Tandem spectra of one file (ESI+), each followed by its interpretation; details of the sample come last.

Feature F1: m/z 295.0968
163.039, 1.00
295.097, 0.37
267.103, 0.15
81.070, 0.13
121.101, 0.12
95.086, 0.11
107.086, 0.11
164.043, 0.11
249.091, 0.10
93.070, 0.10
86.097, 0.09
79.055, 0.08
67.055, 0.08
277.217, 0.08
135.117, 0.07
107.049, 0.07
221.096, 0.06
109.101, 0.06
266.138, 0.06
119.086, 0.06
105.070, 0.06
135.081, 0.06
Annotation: Composition C18H15O4+; not identified further. Observed at 3.1 min.
Annotated peaks: m/z 67.055 C5H7+; m/z 79.055 C6H7+; m/z 81.070 C6H9+; m/z 93.070 C7H9+; m/z 105.070 C8H9+; m/z 107.049 C7H7O+; m/z 163.039 C9H7O3+; m/z 221.096 C16H13O+ (loss of C2H2O3); m/z 249.091 C17H13O2+ (loss of CH2O2); m/z 267.103 C17H15O3+ (loss of CO); m/z 295.097 precursor

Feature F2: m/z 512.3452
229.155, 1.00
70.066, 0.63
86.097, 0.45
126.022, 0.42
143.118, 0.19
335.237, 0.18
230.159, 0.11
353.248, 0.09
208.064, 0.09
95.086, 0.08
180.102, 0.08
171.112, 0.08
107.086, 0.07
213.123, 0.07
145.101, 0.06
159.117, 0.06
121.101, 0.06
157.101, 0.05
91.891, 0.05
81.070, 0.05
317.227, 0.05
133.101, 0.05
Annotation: C25H46N5O6+; most likely C25H45N5O6 as [M+H]+. No structure assigned. Observed at 3.1 min.
Annotated peaks: m/z 70.066 C4H8N+; m/z 81.070 C6H9+; m/z 86.097 C5H12N+; m/z 95.086 C7H11+; m/z 107.086 C8H11+; m/z 121.101 C9H13+; m/z 133.101 C10H13+; m/z 143.118 C7H15N2O+; m/z 145.101 C11H13+; m/z 157.101 C12H13+; m/z 159.117 C12H15+; m/z 180.102 C10H14NO2+; m/z 213.123 C10H17N2O3+; m/z 229.155 C11H21N2O3+

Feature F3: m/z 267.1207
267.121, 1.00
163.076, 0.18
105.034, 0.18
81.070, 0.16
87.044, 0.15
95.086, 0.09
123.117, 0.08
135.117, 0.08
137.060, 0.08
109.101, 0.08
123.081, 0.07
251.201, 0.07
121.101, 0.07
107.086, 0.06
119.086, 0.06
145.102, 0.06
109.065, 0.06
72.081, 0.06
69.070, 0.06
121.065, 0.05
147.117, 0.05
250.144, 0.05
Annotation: Composition C12H20NaO5+; not identified further. This ion alone may not settle the call. Observed at 3.1 min.
Annotated peaks: m/z 69.070 C5H9+; m/z 81.070 C6H9+; m/z 87.044 C4H7O2+; m/z 95.086 C7H11+; m/z 105.034 C7H5O+; m/z 107.086 C8H11+; m/z 109.065 C7H9O+; m/z 109.101 C8H13+; m/z 119.086 C9H11+; m/z 121.065 C8H9O+; m/z 121.101 C9H13+; m/z 123.081 C8H11O+; m/z 123.117 C9H15+; m/z 135.117 C10H15+; m/z 137.060 C8H9O2+; m/z 145.102 C11H13+; m/z 147.117 C11H15+; m/z 163.076 C10H11O2+; m/z 267.121 precursor

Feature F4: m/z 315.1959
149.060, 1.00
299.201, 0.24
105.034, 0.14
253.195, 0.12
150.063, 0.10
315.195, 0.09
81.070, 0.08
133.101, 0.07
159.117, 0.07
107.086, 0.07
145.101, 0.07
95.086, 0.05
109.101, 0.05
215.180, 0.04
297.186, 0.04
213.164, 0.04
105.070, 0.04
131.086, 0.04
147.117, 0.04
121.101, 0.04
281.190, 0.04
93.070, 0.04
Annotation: Composition C20H27O3+; not identified further. Observed at 3.1 min.
Annotated peaks: m/z 81.070 C6H9+; m/z 95.086 C7H11+; m/z 105.034 C7H5O+; m/z 107.086 C8H11+; m/z 109.101 C8H13+; m/z 133.101 C10H13+; m/z 145.101 C11H13+; m/z 149.060 C9H9O2+; m/z 159.117 C12H15+; m/z 215.180 C16H23+; m/z 253.195 C19H25+ (loss of CH2O3); m/z 297.186 C20H25O2+ (loss of H2O); m/z 315.195 precursor

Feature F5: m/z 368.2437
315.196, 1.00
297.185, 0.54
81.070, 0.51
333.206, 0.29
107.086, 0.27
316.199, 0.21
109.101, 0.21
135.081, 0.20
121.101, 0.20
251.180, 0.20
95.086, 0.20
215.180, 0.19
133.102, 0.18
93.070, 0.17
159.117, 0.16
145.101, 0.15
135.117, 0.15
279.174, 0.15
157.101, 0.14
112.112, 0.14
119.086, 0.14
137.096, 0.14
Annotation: Composition C20H34NO5+; not identified further. Observed at 3.2 min.
Annotated peaks: m/z 81.070 C6H9+; m/z 93.070 C7H9+; m/z 95.086 C7H11+; m/z 107.086 C8H11+; m/z 109.101 C8H13+; m/z 119.086 C9H11+; m/z 121.101 C9H13+; m/z 133.102 C10H13+; m/z 135.081 C9H11O+; m/z 135.117 C10H15+; m/z 137.096 C9H13O+; m/z 145.101 C11H13+; m/z 157.101 C12H13+; m/z 159.117 C12H15+; m/z 215.180 C16H23+; m/z 251.180 C19H23+; m/z 279.174 C20H23O+ (loss of H11NO4); m/z 297.185 C20H25O2+ (loss of H9NO3); m/z 315.196 C20H27O3+ (loss of 2 H2O + NH3); m/z 333.206 C20H29O4+ (loss of H2O + NH3)

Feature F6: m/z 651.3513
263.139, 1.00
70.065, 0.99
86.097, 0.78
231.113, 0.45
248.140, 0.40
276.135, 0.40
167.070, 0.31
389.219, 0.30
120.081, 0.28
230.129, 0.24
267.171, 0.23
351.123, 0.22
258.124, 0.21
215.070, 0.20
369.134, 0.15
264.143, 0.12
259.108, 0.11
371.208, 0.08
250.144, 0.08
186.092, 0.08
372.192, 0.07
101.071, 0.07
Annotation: C34H47N6O7+; most likely C34H46N6O7 as [M+H]+. No structure assigned. Observed at 3.2 min.
Annotated peaks: m/z 70.065 C4H8N+; m/z 86.097 C5H12N+; m/z 101.071 C4H9N2O+; m/z 120.081 C8H10N+; m/z 167.070 C9H11O3+; m/z 186.092 C12H12NO+; m/z 215.070 C13H11O3+; m/z 230.129 C13H16N3O+; m/z 231.113 C13H15N2O2+; m/z 248.140 C13H18N3O2+; m/z 258.124 C14H16N3O2+; m/z 259.108 C14H15N2O3+; m/z 263.139 C14H19N2O3+; m/z 267.171 C14H23N2O3+; m/z 276.135 C14H18N3O3+; m/z 351.123 C21H19O5+; m/z 369.134 C21H21O6+; m/z 372.192 C20H26N3O4+; m/z 389.219 C20H29N4O4+

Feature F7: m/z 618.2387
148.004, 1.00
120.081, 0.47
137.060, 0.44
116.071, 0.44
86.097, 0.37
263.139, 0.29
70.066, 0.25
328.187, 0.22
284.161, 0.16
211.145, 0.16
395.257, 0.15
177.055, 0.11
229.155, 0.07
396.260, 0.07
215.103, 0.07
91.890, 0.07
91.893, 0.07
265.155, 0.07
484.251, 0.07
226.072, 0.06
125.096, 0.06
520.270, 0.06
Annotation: C26H45NNaO10S2+; most likely C26H45NO10S2 as [M+Na]+. No structure assigned. Observed at 3.2 min.
Annotated peaks: m/z 70.066 C4H8N+; m/z 86.097 C5H12N+; m/z 116.071 C5H10NO2+; m/z 120.081 C8H10N+; m/z 125.096 C8H13O+; m/z 137.060 C8H9O2+; m/z 177.055 C10H9O3+; m/z 484.251 C22H39NNaO9+; m/z 520.270 C26H43NNaO6S+ (loss of H2O4S)

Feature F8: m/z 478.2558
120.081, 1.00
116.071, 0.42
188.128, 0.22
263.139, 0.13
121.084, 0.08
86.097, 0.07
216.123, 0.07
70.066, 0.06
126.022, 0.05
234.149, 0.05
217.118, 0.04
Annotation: C24H36N3O7+; most likely C24H35N3O7 as [M+H]+. No structure assigned. Observed at 3.3 min.
Annotated peaks: m/z 70.066 C4H8N+; m/z 86.097 C5H12N+; m/z 116.071 C5H10NO2+; m/z 120.081 C8H10N+; m/z 188.128 C9H18NO3+; m/z 216.123 C10H18NO4+; m/z 234.149 C14H20NO2+; m/z 263.139 C14H19N2O3+

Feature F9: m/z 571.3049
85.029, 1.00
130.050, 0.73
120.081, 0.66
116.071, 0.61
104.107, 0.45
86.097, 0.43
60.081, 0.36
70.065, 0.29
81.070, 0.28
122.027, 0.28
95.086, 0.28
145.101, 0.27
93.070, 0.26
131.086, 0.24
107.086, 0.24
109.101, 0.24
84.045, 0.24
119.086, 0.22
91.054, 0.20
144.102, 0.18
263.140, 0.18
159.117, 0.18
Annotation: Composition C26H48N2NaO8S+; not identified further. This ion alone may not settle the call. Observed at 3.3 min.
Annotated peaks: m/z 60.081 C3H10N+; m/z 70.065 C4H8N+; m/z 81.070 C6H9+; m/z 84.045 C4H6NO+; m/z 85.029 C4H5O2+; m/z 86.097 C5H12N+; m/z 91.054 C7H7+; m/z 93.070 C7H9+; m/z 95.086 C7H11+; m/z 104.107 C5H14NO+; m/z 107.086 C8H11+; m/z 109.101 C8H13+; m/z 116.071 C5H10NO2+; m/z 119.086 C9H11+; m/z 120.081 C8H10N+; m/z 122.027 C3H8NO2S+; m/z 130.050 C5H8NO3+; m/z 131.086 C10H11+; m/z 144.102 C7H14NO2+; m/z 145.101 C11H13+; m/z 159.117 C12H15+; m/z 263.140 C14H19N2O3+

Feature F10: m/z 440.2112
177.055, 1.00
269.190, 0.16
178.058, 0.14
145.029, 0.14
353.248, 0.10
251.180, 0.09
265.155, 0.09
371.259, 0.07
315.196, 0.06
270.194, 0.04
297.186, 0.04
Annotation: No annotation. Observed at 3.3 min.

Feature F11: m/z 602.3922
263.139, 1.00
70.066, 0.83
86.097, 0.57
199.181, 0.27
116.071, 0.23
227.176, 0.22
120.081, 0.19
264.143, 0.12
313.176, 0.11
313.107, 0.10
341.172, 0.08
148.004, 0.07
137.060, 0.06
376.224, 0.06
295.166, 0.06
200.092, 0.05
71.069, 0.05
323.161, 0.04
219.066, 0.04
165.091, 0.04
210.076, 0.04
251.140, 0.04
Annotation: C32H52N5O6+; most likely C32H51N5O6 as [M+H]+. No structure assigned. Observed at 3.4 min.
Annotated peaks: m/z 70.066 C4H8N+; m/z 86.097 C5H12N+; m/z 116.071 C5H10NO2+; m/z 120.081 C8H10N+; m/z 137.060 C8H9O2+; m/z 165.091 C10H13O2+; m/z 199.181 C11H23N2O+; m/z 200.092 C9H14NO4+; m/z 219.066 C12H11O4+; m/z 227.176 C12H23N2O2+; m/z 263.139 C14H19N2O3+; m/z 295.166 C15H23N2O4+; m/z 313.107 C18H17O5+; m/z 313.176 C15H25N2O5+; m/z 323.161 C16H23N2O5+; m/z 341.172 C16H25N2O6+; m/z 376.224 C20H30N3O4+

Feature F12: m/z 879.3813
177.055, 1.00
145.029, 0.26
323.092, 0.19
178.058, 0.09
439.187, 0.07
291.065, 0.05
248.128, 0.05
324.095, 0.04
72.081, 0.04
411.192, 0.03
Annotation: Unassigned. Observed at 3.5 min.

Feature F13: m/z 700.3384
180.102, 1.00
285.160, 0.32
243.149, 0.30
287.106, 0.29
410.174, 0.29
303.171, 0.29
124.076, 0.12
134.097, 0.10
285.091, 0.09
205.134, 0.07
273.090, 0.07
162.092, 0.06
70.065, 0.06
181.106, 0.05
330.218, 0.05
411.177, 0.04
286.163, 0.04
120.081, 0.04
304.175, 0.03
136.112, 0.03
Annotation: C35H50N5O8S+; most likely C35H49N5O8S as [M+H]+. No structure assigned. Observed at 3.6 min.
Chance of each structure for C35H49N5O8S [M+H]+: CCC1=C(C)C(Cc2[nH]c(Cc3[nH]c(CC4NC(=O)C(C)=C4CC)c(C)c3CCC(=O)O)c(CCC(=O)NCCS(=O)(=O)O)c2C)NC1=O (in silico), p=0.06; CCC1=C(C)C(Cc2[nH]c(Cc3[nH]c(CC4NC(=O)C(C)=C4CC)c(C)c3CCC(=O)NCCS(=O)(=O)O)c(CCC(=O)O)c2C)NC1=O (in silico), p=0.05; none of these, p=0.89
Annotated peaks: m/z 70.065 C4H8N+; m/z 124.076 C7H10NO+; m/z 134.097 C9H12N+; m/z 162.092 C10H12NO+; m/z 180.102 C10H14NO2+; m/z 205.134 C12H17N2O+; m/z 243.149 C15H19N2O+; m/z 273.090 C11H17N2O4S+; m/z 303.171 C17H23N2O3+; m/z 330.218 C19H28N3O2+; m/z 410.174 C19H28N3O5S+

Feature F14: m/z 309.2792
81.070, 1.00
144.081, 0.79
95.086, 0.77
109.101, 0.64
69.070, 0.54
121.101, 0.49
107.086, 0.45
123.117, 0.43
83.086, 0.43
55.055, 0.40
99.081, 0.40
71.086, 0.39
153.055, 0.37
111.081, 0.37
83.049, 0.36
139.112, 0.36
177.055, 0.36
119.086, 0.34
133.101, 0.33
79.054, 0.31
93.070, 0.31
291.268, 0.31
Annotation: Composition C20H37O2+; not identified further. Observed at 3.7 min.
Annotated peaks: m/z 55.055 C4H7+; m/z 69.070 C5H9+; m/z 71.086 C5H11+; m/z 79.054 C6H7+; m/z 81.070 C6H9+; m/z 83.049 C5H7O+; m/z 83.086 C6H11+; m/z 93.070 C7H9+; m/z 95.086 C7H11+; m/z 99.081 C6H11O+; m/z 107.086 C8H11+; m/z 109.101 C8H13+; m/z 111.081 C7H11O+; m/z 119.086 C9H11+; m/z 121.101 C9H13+; m/z 123.117 C9H15+; m/z 133.101 C10H13+; m/z 139.112 C9H15O+; m/z 291.268 C20H35O+ (loss of H2O)

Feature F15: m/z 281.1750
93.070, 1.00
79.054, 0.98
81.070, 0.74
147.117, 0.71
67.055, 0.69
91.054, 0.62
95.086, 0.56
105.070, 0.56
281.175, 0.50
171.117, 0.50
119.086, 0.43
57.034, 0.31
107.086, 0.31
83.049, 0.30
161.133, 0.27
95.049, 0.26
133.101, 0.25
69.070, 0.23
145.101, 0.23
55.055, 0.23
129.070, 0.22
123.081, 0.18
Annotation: Composition C16H25O4+; not identified further. Observed at 3.8 min.
Annotated peaks: m/z 55.055 C4H7+; m/z 57.034 C3H5O+; m/z 67.055 C5H7+; m/z 69.070 C5H9+; m/z 79.054 C6H7+; m/z 81.070 C6H9+; m/z 83.049 C5H7O+; m/z 91.054 C7H7+; m/z 93.070 C7H9+; m/z 95.049 C6H7O+; m/z 95.086 C7H11+; m/z 105.070 C8H9+; m/z 107.086 C8H11+; m/z 119.086 C9H11+; m/z 123.081 C8H11O+; m/z 129.070 C10H9+; m/z 133.101 C10H13+; m/z 145.101 C11H13+; m/z 147.117 C11H15+; m/z 161.133 C12H17+; m/z 171.117 C13H15+; m/z 281.175 precursor

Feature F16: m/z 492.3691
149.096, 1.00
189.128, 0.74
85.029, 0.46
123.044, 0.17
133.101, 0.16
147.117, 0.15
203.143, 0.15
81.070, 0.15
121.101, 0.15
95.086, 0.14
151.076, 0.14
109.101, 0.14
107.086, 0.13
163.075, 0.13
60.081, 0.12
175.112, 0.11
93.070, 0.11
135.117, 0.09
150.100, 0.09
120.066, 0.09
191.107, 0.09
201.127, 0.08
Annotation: Fragments are those of a acylcarnitine. Mass fits CAR 22:4;O, C29H49NO5, as [M+H]+. Observed at 4.2 min.
Annotated peaks: m/z 60.081 C3H10N+; m/z 81.070 C6H9+; m/z 85.029 C4H5O2+; m/z 93.070 C7H9+; m/z 95.086 C7H11+; m/z 107.086 C8H11+; m/z 109.101 C8H13+; m/z 120.066 C4H10NO3+; m/z 121.101 C9H13+; m/z 123.044 C7H7O2+; m/z 133.101 C10H13+; m/z 135.117 C10H15+; m/z 147.117 C11H15+; m/z 149.096 C10H13O+; m/z 151.076 C9H11O2+; m/z 163.075 C10H11O2+; m/z 175.112 C12H15O+; m/z 189.128 C13H17O+; m/z 191.107 C12H15O2+; m/z 201.127 C14H17O+; m/z 203.143 C14H19O+

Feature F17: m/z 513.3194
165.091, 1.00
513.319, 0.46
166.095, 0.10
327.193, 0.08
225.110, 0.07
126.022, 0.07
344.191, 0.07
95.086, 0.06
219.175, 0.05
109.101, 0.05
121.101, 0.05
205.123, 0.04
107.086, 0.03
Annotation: C29H46NaO6+; most likely C29H46O6 as [M+Na]+. No structure assigned. Likely class: Prenol lipids. This ion alone may not settle the call. Observed at 4.4 min.
Annotated peaks: m/z 95.086 C7H11+; m/z 109.101 C8H13+; m/z 121.101 C9H13+; m/z 165.091 C10H13O2+; m/z 219.175 C15H23O+; m/z 225.110 C10H18NaO4+; m/z 327.193 C19H28NaO3+; m/z 513.319 precursor

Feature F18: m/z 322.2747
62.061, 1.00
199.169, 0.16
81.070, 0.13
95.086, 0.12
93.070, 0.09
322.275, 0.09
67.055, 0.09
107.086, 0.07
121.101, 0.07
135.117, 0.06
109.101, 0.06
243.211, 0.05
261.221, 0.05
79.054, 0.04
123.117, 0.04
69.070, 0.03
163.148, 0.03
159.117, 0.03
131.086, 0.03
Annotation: C20H36NO2+; most likely C20H35NO2 as [M+H]+. No structure assigned. Likely class: Organonitrogen compounds. Observed at 4.6 min.
Annotated peaks: m/z 62.061 C2H8NO+; m/z 67.055 C5H7+; m/z 81.070 C6H9+; m/z 93.070 C7H9+; m/z 95.086 C7H11+; m/z 107.086 C8H11+; m/z 109.101 C8H13+; m/z 121.101 C9H13+; m/z 135.117 C10H15+; m/z 199.169 C12H23O2+; m/z 243.211 C18H27+ (loss of C2H9NO2); m/z 261.221 C18H29O+ (loss of C2H7NO); m/z 322.275 precursor

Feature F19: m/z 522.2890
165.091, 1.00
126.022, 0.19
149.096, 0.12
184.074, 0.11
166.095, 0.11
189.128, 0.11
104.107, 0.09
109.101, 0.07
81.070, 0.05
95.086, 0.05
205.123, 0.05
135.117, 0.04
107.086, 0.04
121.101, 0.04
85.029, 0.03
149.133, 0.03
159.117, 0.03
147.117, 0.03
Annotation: Composition C28H44NO6S+; not identified further. Observed at 4.7 min.
Annotated peaks: m/z 81.070 C6H9+; m/z 95.086 C7H11+; m/z 104.107 C5H14NO+; m/z 109.101 C8H13+; m/z 126.022 C2H8NO3S+; m/z 149.096 C10H13O+; m/z 165.091 C10H13O2+; m/z 184.074 C9H12O4+•; m/z 189.128 C13H17O+; m/z 205.123 C13H17O2+

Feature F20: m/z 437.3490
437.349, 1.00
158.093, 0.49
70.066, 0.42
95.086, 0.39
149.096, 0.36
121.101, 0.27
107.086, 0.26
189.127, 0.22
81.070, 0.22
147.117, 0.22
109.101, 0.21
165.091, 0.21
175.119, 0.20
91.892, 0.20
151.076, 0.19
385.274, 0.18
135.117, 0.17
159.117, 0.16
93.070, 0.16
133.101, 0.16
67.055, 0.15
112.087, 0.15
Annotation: Level 3: C24H44N4O3 | [M+H]+ | FA 18:2 amide of arginine or isomer. Observed at 4.8 min.
Annotated peaks: m/z 67.055 C5H7+; m/z 70.066 C4H8N+; m/z 81.070 C6H9+; m/z 93.070 C7H9+; m/z 95.086 C7H11+; m/z 107.086 C8H11+; m/z 109.101 C8H13+; m/z 112.087 C5H10N3+; m/z 121.101 C9H13+; m/z 133.101 C10H13+; m/z 147.117 C11H15+; m/z 149.096 C10H13O+; m/z 158.093 C6H12N3O2+; m/z 159.117 C12H15+; m/z 165.091 C10H13O2+; m/z 175.119 C6H15N4O2+; m/z 189.127 C13H17O+; m/z 437.349 precursor

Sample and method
Sample origin: Mus musculus
Acquired on: Q Exactive
Preparation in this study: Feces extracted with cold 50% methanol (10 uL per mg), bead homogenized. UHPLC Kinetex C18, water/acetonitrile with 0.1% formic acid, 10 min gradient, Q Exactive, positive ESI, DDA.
Material: feces
Method: C18 positive mode DDA Q Exactive
Project: Maternal Infant Mouse Antibiotics
